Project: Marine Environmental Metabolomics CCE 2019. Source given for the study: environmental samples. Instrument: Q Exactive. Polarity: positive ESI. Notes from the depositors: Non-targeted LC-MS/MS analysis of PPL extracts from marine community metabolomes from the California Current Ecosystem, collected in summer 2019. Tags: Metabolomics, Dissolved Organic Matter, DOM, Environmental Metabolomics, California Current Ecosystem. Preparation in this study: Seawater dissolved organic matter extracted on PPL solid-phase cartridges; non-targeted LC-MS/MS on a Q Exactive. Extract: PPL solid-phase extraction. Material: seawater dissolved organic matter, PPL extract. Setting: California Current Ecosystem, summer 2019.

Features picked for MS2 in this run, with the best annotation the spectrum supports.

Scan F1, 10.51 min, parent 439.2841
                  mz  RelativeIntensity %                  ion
             79.0548                   36              C6H7+
             81.0705                   48              C6H9+
             95.0861                   90             C7H11+
            107.0860                   60             C8H11+
            109.0652                   48             C7H9O+
            109.1015                   84             C8H13+
            119.0859                   47             C9H11+
            123.0807                   50            C8H11O+
            125.0598                   39            C7H9O2+
            131.0857                   39            C10H11+
            133.1013                   38
            149.0960                   46           C10H13O+
            151.0754                   65           C9H11O2+
            169.0865                  100           C9H13O3+
Which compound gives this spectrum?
Ion formula probably C28H39O4+.

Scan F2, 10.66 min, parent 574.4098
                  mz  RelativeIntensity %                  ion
             81.0705                   36              C6H9+
             84.0450                   78            C4H6NO+
             85.0290                   25            C4H5O2+
             95.0860                   41             C7H11+
            102.0553                   37           C4H8NO2+
            135.1169                   24            C10H15+
            145.1012                   55
            147.1168                   27            C11H15+
            157.1012                   27            C12H13+
            159.1168                  100            C12H15+
            173.1324                   35            C13H17+
            313.2742                   29          C19H37O3+
            395.3309                   33           C28H43O+
            437.3414                   50          C30H45O2+
Which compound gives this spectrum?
Ion formula C34H56NO6+; adduct and structure open.

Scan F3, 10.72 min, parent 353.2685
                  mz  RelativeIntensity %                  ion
             81.0705                   52              C6H9+
             93.0704                   41              C7H9+
             95.0860                  100             C7H11+
            107.0859                   58             C8H11+
            109.1015                   75             C8H13+
            119.0857                   41             C9H11+
            121.1014                   70             C9H13+
            133.1013                   47
            135.1169                   48            C10H15+
            137.1325                   45            C10H17+
            161.1325                   58            C12H17+
            167.1068                   36
            317.2476                   78 C21H33O2+ (2 H2O lost)
            335.2581                   52
What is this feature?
Level 3: related to the [M+H-H2O]+ ion of 13,14-dihydro-15-keto Prostaglandin D1, CCCCCC(=O)CCC1C(=O)CC(O)C1CCCCCCC(=O)O, with +CH4 (+16.0313 Da). (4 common, 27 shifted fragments) That gives C21H37O4+. The link is tentative.
